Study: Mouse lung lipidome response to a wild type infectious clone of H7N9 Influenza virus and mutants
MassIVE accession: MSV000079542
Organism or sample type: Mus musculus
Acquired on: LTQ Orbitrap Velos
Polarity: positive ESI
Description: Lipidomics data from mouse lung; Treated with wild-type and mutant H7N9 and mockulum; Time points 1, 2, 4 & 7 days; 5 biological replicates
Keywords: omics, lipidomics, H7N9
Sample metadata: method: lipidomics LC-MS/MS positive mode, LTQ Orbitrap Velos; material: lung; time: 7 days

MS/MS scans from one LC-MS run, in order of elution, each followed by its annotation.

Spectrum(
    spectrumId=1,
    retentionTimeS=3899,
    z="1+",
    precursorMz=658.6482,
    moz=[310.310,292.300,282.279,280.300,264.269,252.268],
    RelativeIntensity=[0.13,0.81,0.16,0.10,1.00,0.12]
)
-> [M+H-H2O]+ of Cer 44:2;O2, C44H85NO3 (rule-based lipid annotation).
Fragment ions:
- 252.268 C17H34N+
- 264.269 C18H34N+
- 280.300 C19H38N+
- 282.279 C18H36NO+
- 292.300 C20H38N+
- 310.310 C20H40NO+

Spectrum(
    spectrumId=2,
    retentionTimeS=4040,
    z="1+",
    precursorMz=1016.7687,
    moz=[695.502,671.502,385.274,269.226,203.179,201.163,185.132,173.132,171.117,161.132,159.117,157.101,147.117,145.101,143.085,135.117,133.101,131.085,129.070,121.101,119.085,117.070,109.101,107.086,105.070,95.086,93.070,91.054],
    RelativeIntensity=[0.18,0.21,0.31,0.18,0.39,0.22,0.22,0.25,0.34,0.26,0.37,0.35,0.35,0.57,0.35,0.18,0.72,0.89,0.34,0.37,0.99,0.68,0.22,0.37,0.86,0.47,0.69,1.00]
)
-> C67H102NO6+; most likely C67H98O6 as [M+NH4]+. No structure assigned. Class: Glycerolipids.
Fragment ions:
- 91.054 C7H7+
- 93.070 C7H9+
- 95.086 C7H11+
- 105.070 C8H9+
- 107.086 C8H11+
- 109.101 C8H13+
- 117.070 C9H9+
- 119.085 C9H11+
- 121.101 C9H13+
- 129.070 C10H9+
- 131.085 C10H11+
- 133.101 C10H13+
- 135.117 C10H15+
- 143.085 C11H11+
- 145.101 C11H13+
- 147.117 C11H15+
- 157.101 C12H13+
- 159.117 C12H15+
- 161.132 C12H17+
- 171.117 C13H15+
- 173.132 C13H17+
- 185.132 C14H17+
- 201.163 C15H21+
- 203.179 C15H23+
- 269.226 C20H29+
- 385.274 C25H37O3+
- 671.502 C45H67O4+
- 695.502 C47H67O4+

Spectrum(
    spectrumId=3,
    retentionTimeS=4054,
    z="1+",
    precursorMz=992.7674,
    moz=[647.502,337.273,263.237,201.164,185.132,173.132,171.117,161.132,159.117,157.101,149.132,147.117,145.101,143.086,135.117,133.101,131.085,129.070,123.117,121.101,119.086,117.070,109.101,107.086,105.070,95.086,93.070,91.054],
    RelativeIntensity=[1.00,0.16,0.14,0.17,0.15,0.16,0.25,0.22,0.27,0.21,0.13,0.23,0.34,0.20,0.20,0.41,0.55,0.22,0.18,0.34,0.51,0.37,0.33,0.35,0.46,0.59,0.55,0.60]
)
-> Lipid: TG 62:14 (C65H98O6, [M+NH4]+).
Fragment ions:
- 91.054 C7H7+
- 93.070 C7H9+
- 95.086 C7H11+
- 105.070 C8H9+
- 107.086 C8H11+
- 109.101 C8H13+
- 117.070 C9H9+
- 119.086 C9H11+
- 121.101 C9H13+
- 123.117 C9H15+
- 129.070 C10H9+
- 131.085 C10H11+
- 133.101 C10H13+
- 135.117 C10H15+
- 143.086 C11H11+
- 145.101 C11H13+
- 147.117 C11H15+
- 149.132 C11H17+
- 157.101 C12H13+
- 159.117 C12H15+
- 161.132 C12H17+
- 171.117 C13H15+
- 173.132 C13H17+
- 185.132 C14H17+
- 201.164 C15H21+
- 263.237 C18H31O+
- 337.273 C21H37O3+
- 647.502 C43H67O4+

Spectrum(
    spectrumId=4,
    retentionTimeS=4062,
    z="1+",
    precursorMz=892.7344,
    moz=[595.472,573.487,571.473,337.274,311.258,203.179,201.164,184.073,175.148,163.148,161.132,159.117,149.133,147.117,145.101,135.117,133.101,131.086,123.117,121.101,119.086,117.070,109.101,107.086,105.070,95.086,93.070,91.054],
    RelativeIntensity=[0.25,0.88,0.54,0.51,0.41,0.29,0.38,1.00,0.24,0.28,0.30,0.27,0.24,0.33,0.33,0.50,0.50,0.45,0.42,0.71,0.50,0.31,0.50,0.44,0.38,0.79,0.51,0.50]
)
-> Lipid: TG 54:8 (C57H94O6, [M+NH4]+).
Fragment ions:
- 91.054 C7H7+
- 93.070 C7H9+
- 95.086 C7H11+
- 105.070 C8H9+
- 107.086 C8H11+
- 109.101 C8H13+
- 117.070 C9H9+
- 119.086 C9H11+
- 121.101 C9H13+
- 123.117 C9H15+
- 131.086 C10H11+
- 133.101 C10H13+
- 135.117 C10H15+
- 145.101 C11H13+
- 147.117 C11H15+
- 149.133 C11H17+
- 159.117 C12H15+
- 161.132 C12H17+
- 163.148 C12H19+
- 175.148 C13H19+
- 201.164 C15H21+
- 203.179 C15H23+
- 311.258 C19H35O3+
- 337.274 C21H37O3+
- 571.473 C37H63O4+
- 573.487 C37H65O4+
- 595.472 C39H63O4+

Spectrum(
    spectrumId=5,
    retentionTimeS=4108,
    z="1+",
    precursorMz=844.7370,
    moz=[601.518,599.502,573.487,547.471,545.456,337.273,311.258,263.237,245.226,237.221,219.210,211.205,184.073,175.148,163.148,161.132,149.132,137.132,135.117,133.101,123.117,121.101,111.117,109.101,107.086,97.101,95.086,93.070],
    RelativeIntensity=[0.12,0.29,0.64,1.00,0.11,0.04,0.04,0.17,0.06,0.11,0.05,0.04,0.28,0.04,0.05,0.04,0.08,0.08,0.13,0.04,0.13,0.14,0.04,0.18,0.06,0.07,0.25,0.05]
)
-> triacylglycerol; TG 50:4; C53H94O6; [M+NH4]+.
Fragment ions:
- 93.070 C7H9+
- 95.086 C7H11+
- 97.101 C7H13+
- 107.086 C8H11+
- 109.101 C8H13+
- 111.117 C8H15+
- 121.101 C9H13+
- 123.117 C9H15+
- 135.117 C10H15+
- 137.132 C10H17+
- 149.132 C11H17+
- 161.132 C12H17+
- 163.148 C12H19+
- 211.205 C14H27O+
- 219.210 C16H27+
- 237.221 C16H29O+
- 245.226 C18H29+
- 263.237 C18H31O+
- 311.258 C19H35O3+
- 337.273 C21H37O3+
- 545.456 C35H61O4+
- 547.471 C35H63O4+
- 573.487 C37H65O4+
- 599.502 C39H67O4+
- 601.518 C39H69O4+

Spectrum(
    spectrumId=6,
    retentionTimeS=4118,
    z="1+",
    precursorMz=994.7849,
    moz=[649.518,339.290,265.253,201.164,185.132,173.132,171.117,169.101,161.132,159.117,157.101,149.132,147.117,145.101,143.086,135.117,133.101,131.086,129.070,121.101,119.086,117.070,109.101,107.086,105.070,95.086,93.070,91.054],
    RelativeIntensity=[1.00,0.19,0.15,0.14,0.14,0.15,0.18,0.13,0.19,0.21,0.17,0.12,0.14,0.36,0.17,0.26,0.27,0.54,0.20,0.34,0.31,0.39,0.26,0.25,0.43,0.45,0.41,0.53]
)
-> Level 3: TG 62:13 | C65H100O6 | [M+NH4]+.
Fragment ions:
- 91.054 C7H7+
- 93.070 C7H9+
- 95.086 C7H11+
- 105.070 C8H9+
- 107.086 C8H11+
- 109.101 C8H13+
- 117.070 C9H9+
- 119.086 C9H11+
- 121.101 C9H13+
- 129.070 C10H9+
- 131.086 C10H11+
- 133.101 C10H13+
- 135.117 C10H15+
- 143.086 C11H11+
- 145.101 C11H13+
- 147.117 C11H15+
- 149.132 C11H17+
- 157.101 C12H13+
- 159.117 C12H15+
- 161.132 C12H17+
- 169.101 C13H13+
- 171.117 C13H15+
- 173.132 C13H17+
- 185.132 C14H17+
- 201.164 C15H21+
- 265.253 C18H33O+
- 339.290 C21H39O3+
- 649.518 C43H69O4+

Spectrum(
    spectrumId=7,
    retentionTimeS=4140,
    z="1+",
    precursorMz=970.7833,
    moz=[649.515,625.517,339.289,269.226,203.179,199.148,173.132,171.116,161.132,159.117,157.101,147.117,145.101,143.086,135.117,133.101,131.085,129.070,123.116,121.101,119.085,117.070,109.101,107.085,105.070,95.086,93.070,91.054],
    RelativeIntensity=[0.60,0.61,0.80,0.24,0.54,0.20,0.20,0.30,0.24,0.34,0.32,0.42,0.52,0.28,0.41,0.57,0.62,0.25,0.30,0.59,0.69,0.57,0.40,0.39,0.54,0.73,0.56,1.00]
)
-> triacylglycerol; TG 60:11; C63H100O6; [M+NH4]+.
Fragment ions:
- 91.054 C7H7+
- 93.070 C7H9+
- 95.086 C7H11+
- 105.070 C8H9+
- 107.085 C8H11+
- 109.101 C8H13+
- 117.070 C9H9+
- 119.085 C9H11+
- 121.101 C9H13+
- 123.116 C9H15+
- 129.070 C10H9+
- 131.085 C10H11+
- 133.101 C10H13+
- 135.117 C10H15+
- 143.086 C11H11+
- 145.101 C11H13+
- 147.117 C11H15+
- 157.101 C12H13+
- 159.117 C12H15+
- 161.132 C12H17+
- 171.116 C13H15+
- 173.132 C13H17+
- 199.148 C15H19+
- 203.179 C15H23+
- 269.226 C20H29+
- 339.289 C21H39O3+
- 625.517 C41H69O4+

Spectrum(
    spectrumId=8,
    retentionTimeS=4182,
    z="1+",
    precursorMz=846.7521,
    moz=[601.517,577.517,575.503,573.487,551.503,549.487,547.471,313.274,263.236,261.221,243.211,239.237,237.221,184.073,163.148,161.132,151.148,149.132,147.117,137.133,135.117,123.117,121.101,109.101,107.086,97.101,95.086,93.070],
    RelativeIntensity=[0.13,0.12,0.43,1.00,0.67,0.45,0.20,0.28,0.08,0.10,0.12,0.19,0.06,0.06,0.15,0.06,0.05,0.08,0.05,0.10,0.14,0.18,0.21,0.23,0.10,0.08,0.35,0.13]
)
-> [M+NH4]+ of TG 50:3, C53H96O6 (rule-based lipid annotation).
Fragment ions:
- 93.070 C7H9+
- 95.086 C7H11+
- 97.101 C7H13+
- 107.086 C8H11+
- 109.101 C8H13+
- 121.101 C9H13+
- 123.117 C9H15+
- 135.117 C10H15+
- 137.133 C10H17+
- 147.117 C11H15+
- 149.132 C11H17+
- 151.148 C11H19+
- 161.132 C12H17+
- 163.148 C12H19+
- 237.221 C16H29O+
- 239.237 C16H31O+
- 243.211 C18H27+
- 261.221 C18H29O+
- 263.236 C18H31O+
- 313.274 C19H37O3+
- 547.471 C35H63O4+
- 549.487 C35H65O4+
- 551.503 C35H67O4+
- 573.487 C37H65O4+
- 575.503 C37H67O4+
- 577.517 C37H69O4+
- 601.517 C39H69O4+

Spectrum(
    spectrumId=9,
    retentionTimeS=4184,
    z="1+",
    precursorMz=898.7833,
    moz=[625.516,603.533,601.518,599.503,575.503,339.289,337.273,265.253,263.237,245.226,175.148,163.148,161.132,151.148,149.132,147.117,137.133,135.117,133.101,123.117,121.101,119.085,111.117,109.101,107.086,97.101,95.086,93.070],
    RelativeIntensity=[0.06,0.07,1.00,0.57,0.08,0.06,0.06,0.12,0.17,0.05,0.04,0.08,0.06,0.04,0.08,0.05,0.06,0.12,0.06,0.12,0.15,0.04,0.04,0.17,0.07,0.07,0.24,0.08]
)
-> Lipid: TG 54:5 (C57H100O6, [M+NH4]+).
Fragment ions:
- 93.070 C7H9+
- 95.086 C7H11+
- 97.101 C7H13+
- 107.086 C8H11+
- 109.101 C8H13+
- 121.101 C9H13+
- 123.117 C9H15+
- 133.101 C10H13+
- 135.117 C10H15+
- 137.133 C10H17+
- 147.117 C11H15+
- 149.132 C11H17+
- 161.132 C12H17+
- 163.148 C12H19+
- 175.148 C13H19+
- 245.226 C18H29+
- 263.237 C18H31O+
- 265.253 C18H33O+
- 337.273 C21H37O3+
- 339.289 C21H39O3+
- 575.503 C37H67O4+
- 599.503 C39H67O4+
- 601.518 C39H69O4+
- 603.533 C39H71O4+

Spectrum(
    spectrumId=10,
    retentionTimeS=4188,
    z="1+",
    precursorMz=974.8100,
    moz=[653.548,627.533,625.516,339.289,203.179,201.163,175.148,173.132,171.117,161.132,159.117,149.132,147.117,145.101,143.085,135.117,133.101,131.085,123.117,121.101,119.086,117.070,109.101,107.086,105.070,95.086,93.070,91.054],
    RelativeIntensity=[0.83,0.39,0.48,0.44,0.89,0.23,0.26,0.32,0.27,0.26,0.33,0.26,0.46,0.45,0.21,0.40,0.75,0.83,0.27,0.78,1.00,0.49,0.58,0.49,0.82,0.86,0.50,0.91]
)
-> Level 3: TG 60:9 | C63H104O6 | [M+NH4]+.
Fragment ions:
- 91.054 C7H7+
- 93.070 C7H9+
- 95.086 C7H11+
- 105.070 C8H9+
- 107.086 C8H11+
- 109.101 C8H13+
- 117.070 C9H9+
- 119.086 C9H11+
- 121.101 C9H13+
- 123.117 C9H15+
- 131.085 C10H11+
- 133.101 C10H13+
- 135.117 C10H15+
- 143.085 C11H11+
- 145.101 C11H13+
- 147.117 C11H15+
- 149.132 C11H17+
- 159.117 C12H15+
- 161.132 C12H17+
- 171.117 C13H15+
- 173.132 C13H17+
- 175.148 C13H19+
- 201.163 C15H21+
- 203.179 C15H23+
- 339.289 C21H39O3+
- 625.516 C41H69O4+
- 627.533 C41H71O4+
- 653.548 C43H73O4+

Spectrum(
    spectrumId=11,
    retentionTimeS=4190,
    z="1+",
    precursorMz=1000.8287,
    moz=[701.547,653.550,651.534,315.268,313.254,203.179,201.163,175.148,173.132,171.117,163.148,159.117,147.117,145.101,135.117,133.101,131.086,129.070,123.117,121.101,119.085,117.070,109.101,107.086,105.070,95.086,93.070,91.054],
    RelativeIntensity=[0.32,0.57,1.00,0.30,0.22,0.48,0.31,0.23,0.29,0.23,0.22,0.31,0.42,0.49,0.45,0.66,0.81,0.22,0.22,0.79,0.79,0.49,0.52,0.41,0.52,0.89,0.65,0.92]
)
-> Lipid: TG 62:10 (C65H106O6, [M+NH4]+).
Fragment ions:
- 91.054 C7H7+
- 93.070 C7H9+
- 95.086 C7H11+
- 105.070 C8H9+
- 107.086 C8H11+
- 109.101 C8H13+
- 117.070 C9H9+
- 119.085 C9H11+
- 121.101 C9H13+
- 123.117 C9H15+
- 129.070 C10H9+
- 131.086 C10H11+
- 133.101 C10H13+
- 135.117 C10H15+
- 145.101 C11H13+
- 147.117 C11H15+
- 159.117 C12H15+
- 163.148 C12H19+
- 171.117 C13H15+
- 173.132 C13H17+
- 175.148 C13H19+
- 201.163 C15H21+
- 203.179 C15H23+
- 313.254 C22H33O+
- 315.268 C22H35O+
- 651.534 C43H71O4+
- 653.550 C43H73O4+
- 701.547 C47H73O4+

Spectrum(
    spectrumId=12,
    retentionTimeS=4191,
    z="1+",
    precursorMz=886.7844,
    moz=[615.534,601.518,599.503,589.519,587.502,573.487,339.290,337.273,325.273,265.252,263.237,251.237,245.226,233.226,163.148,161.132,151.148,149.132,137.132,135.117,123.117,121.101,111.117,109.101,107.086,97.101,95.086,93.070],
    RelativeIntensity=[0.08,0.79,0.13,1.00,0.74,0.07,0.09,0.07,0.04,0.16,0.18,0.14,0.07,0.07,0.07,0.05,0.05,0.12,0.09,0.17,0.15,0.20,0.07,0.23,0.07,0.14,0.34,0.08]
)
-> triacylglycerol; TG 53:4; C56H100O6; [M+NH4]+.
Fragment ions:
- 93.070 C7H9+
- 95.086 C7H11+
- 97.101 C7H13+
- 107.086 C8H11+
- 109.101 C8H13+
- 111.117 C8H15+
- 121.101 C9H13+
- 123.117 C9H15+
- 135.117 C10H15+
- 137.132 C10H17+
- 149.132 C11H17+
- 151.148 C11H19+
- 161.132 C12H17+
- 163.148 C12H19+
- 233.226 C17H29+
- 245.226 C18H29+
- 251.237 C17H31O+
- 263.237 C18H31O+
- 265.252 C18H33O+
- 325.273 C20H37O3+
- 337.273 C21H37O3+
- 339.290 C21H39O3+
- 573.487 C37H65O4+
- 587.502 C38H67O4+
- 589.519 C38H69O4+
- 599.503 C39H67O4+
- 601.518 C39H69O4+
- 615.534 C40H71O4+

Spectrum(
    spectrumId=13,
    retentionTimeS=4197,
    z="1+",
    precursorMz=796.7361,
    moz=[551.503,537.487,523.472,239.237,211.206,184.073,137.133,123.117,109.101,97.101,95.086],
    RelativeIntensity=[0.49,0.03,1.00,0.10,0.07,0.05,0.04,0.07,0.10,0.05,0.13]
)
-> triacylglycerol; TG 46:0; C49H94O6; [M+NH4]+.
Fragment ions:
- 95.086 C7H11+
- 97.101 C7H13+
- 109.101 C8H13+
- 123.117 C9H15+
- 211.206 C14H27O+
- 239.237 C16H31O+
- 523.472 C33H63O4+
- 551.503 C35H67O4+

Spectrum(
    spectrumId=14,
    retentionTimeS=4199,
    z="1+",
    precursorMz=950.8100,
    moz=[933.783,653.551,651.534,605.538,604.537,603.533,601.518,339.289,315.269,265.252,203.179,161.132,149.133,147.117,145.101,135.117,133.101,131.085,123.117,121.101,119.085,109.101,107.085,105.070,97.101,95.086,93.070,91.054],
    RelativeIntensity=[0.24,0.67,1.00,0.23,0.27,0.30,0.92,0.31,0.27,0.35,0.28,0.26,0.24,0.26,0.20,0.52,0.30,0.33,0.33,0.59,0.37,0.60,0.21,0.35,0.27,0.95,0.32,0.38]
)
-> Ion formula C61H108NO6+; adduct and structure open. Class: Glycerolipids.
Fragment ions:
- 91.054 C7H7+
- 93.070 C7H9+
- 95.086 C7H11+
- 97.101 C7H13+
- 105.070 C8H9+
- 107.085 C8H11+
- 109.101 C8H13+
- 119.085 C9H11+
- 121.101 C9H13+
- 123.117 C9H15+
- 131.085 C10H11+
- 133.101 C10H13+
- 135.117 C10H15+
- 145.101 C11H13+
- 147.117 C11H15+
- 149.133 C11H17+
- 161.132 C12H17+
- 203.179 C15H23+
- 265.252 C18H33O+
- 315.269 C22H35O+
- 339.289 C21H39O3+
- 601.518 C39H69O4+
- 603.533 C39H71O4+
- 605.538 C38H71NO4+•
- 651.534 C43H71O4+
- 653.551 C43H73O4+

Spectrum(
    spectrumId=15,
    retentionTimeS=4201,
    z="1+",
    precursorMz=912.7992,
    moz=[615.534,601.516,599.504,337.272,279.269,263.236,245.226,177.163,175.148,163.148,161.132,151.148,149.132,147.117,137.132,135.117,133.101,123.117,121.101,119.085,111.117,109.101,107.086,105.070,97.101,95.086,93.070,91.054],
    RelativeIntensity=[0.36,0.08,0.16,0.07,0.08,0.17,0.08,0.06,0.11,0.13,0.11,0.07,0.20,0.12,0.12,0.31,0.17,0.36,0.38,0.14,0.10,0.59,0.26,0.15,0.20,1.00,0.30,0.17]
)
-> Lipid: TG 55:5 (C58H102O6, [M+NH4]+). Only the total of carbons and double bonds is known.
Fragment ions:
- 91.054 C7H7+
- 93.070 C7H9+
- 95.086 C7H11+
- 97.101 C7H13+
- 105.070 C8H9+
- 107.086 C8H11+
- 109.101 C8H13+
- 111.117 C8H15+
- 119.085 C9H11+
- 121.101 C9H13+
- 123.117 C9H15+
- 133.101 C10H13+
- 135.117 C10H15+
- 137.132 C10H17+
- 147.117 C11H15+
- 149.132 C11H17+
- 151.148 C11H19+
- 161.132 C12H17+
- 163.148 C12H19+
- 175.148 C13H19+
- 177.163 C13H21+
- 245.226 C18H29+
- 263.236 C18H31O+
- 279.269 C19H35O+
- 337.272 C21H37O3+
- 599.504 C39H67O4+
- 601.516 C39H69O4+
- 615.534 C40H71O4+

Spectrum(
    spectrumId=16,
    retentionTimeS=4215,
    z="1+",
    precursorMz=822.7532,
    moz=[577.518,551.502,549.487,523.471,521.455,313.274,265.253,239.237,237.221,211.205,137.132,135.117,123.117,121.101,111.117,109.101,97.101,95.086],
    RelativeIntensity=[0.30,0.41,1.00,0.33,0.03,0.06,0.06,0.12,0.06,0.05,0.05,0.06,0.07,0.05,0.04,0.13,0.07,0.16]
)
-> [M+NH4]+ of TG 48:1, C51H96O6 (rule-based lipid annotation).
Fragment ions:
- 95.086 C7H11+
- 97.101 C7H13+
- 109.101 C8H13+
- 111.117 C8H15+
- 121.101 C9H13+
- 123.117 C9H15+
- 135.117 C10H15+
- 137.132 C10H17+
- 211.205 C14H27O+
- 237.221 C16H29O+
- 239.237 C16H31O+
- 265.253 C18H33O+
- 313.274 C19H37O3+
- 523.471 C33H63O4+
- 549.487 C35H65O4+
- 551.502 C35H67O4+
- 577.518 C37H69O4+

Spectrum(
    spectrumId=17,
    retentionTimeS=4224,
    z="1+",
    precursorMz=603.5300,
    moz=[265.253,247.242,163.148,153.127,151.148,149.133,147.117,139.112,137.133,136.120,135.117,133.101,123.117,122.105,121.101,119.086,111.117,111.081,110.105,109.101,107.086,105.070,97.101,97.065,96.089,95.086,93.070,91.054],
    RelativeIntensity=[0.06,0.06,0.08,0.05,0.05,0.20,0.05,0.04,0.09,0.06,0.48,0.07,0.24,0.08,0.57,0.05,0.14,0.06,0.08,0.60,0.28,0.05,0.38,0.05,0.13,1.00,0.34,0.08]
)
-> Ion formula C39H71O4+; adduct and structure open.
Fragment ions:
- 91.054 C7H7+
- 93.070 C7H9+
- 95.086 C7H11+
- 97.065 C6H9O+
- 97.101 C7H13+
- 105.070 C8H9+
- 107.086 C8H11+
- 109.101 C8H13+
- 111.081 C7H11O+
- 111.117 C8H15+
- 119.086 C9H11+
- 121.101 C9H13+
- 123.117 C9H15+
- 133.101 C10H13+
- 135.117 C10H15+
- 137.133 C10H17+
- 139.112 C9H15O+
- 147.117 C11H15+
- 149.133 C11H17+
- 151.148 C11H19+
- 153.127 C10H17O+
- 163.148 C12H19+
- 247.242 C18H31+
- 265.253 C18H33O+

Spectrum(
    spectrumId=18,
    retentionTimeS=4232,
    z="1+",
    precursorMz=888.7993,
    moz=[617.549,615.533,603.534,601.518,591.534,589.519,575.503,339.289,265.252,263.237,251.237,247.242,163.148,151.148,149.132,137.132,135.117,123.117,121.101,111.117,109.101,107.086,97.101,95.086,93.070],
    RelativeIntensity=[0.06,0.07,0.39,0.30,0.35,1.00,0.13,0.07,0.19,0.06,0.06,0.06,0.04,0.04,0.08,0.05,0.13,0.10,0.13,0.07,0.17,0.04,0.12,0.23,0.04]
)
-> [M+NH4]+ of TG 53:3, C56H102O6 (rule-based lipid annotation).
Fragment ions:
- 95.086 C7H11+
- 97.101 C7H13+
- 107.086 C8H11+
- 109.101 C8H13+
- 111.117 C8H15+
- 121.101 C9H13+
- 123.117 C9H15+
- 135.117 C10H15+
- 137.132 C10H17+
- 149.132 C11H17+
- 163.148 C12H19+
- 247.242 C18H31+
- 251.237 C17H31O+
- 263.237 C18H31O+
- 265.252 C18H33O+
- 339.289 C21H39O3+
- 575.503 C37H67O4+
- 589.519 C38H69O4+
- 591.534 C38H71O4+
- 601.518 C39H69O4+
- 603.534 C39H71O4+
- 615.533 C40H71O4+
- 617.549 C40H73O4+

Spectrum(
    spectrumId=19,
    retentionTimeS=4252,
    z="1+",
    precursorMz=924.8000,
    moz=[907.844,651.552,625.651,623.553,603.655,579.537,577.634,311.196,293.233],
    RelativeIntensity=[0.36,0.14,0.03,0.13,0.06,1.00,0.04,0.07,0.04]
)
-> Ion formula C59H106NO6+; adduct and structure open. Class: Glycerolipids.

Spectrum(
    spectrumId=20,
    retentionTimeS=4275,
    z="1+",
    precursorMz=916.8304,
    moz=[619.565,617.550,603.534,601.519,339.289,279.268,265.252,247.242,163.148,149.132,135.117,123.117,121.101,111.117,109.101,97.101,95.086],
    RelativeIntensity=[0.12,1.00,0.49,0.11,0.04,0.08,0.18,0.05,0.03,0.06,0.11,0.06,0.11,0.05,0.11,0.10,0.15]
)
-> triacylglycerol; TG 55:3; C58H106O6; [M+NH4]+. Only the total of carbons and double bonds is known.
Fragment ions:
- 95.086 C7H11+
- 97.101 C7H13+
- 109.101 C8H13+
- 111.117 C8H15+
- 121.101 C9H13+
- 123.117 C9H15+
- 135.117 C10H15+
- 149.132 C11H17+
- 247.242 C18H31+
- 265.252 C18H33O+
- 279.268 C19H35O+
- 339.289 C21H39O3+
- 601.519 C39H69O4+
- 603.534 C39H71O4+
- 617.550 C40H73O4+
- 619.565 C40H75O4+

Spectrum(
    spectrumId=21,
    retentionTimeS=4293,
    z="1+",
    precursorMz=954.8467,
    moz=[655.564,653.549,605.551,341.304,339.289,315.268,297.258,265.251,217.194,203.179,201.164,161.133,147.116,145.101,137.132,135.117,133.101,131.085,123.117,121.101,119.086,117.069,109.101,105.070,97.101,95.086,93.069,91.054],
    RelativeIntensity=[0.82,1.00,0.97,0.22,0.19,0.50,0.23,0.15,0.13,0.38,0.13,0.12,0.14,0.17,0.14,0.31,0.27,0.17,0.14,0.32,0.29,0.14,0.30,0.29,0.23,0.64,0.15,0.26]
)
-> Level 3: TG 58:5 | C61H108O6 | [M+NH4]+.
Fragment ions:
- 91.054 C7H7+
- 93.069 C7H9+
- 95.086 C7H11+
- 97.101 C7H13+
- 105.070 C8H9+
- 109.101 C8H13+
- 117.069 C9H9+
- 119.086 C9H11+
- 121.101 C9H13+
- 123.117 C9H15+
- 131.085 C10H11+
- 133.101 C10H13+
- 135.117 C10H15+
- 137.132 C10H17+
- 145.101 C11H13+
- 147.116 C11H15+
- 161.133 C12H17+
- 201.164 C15H21+
- 203.179 C15H23+
- 217.194 C16H25+
- 297.258 C22H33+
- 315.268 C22H35O+
- 339.289 C21H39O3+
- 341.304 C21H41O3+
- 605.551 C39H73O4+
- 653.549 C43H73O4+
- 655.564 C43H75O4+

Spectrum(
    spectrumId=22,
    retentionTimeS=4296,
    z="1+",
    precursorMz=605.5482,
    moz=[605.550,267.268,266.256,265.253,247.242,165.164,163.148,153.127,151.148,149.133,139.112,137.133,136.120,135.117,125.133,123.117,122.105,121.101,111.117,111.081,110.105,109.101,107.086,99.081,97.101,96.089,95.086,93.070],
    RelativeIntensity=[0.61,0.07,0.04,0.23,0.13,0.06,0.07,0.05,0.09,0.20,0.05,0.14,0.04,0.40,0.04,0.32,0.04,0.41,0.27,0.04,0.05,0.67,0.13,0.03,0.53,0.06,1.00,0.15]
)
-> Ion formula C39H73O4+; adduct and structure open. Class: Glycerolipids.
Fragment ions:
- 93.070 C7H9+
- 95.086 C7H11+
- 97.101 C7H13+
- 107.086 C8H11+
- 109.101 C8H13+
- 111.081 C7H11O+
- 111.117 C8H15+
- 121.101 C9H13+
- 123.117 C9H15+
- 135.117 C10H15+
- 137.133 C10H17+
- 139.112 C9H15O+
- 149.133 C11H17+
- 151.148 C11H19+
- 153.127 C10H17O+
- 163.148 C12H19+
- 165.164 C12H21+
- 247.242 C18H31+
- 265.253 C18H33O+
- 267.268 C18H35O+
- 605.550 precursor
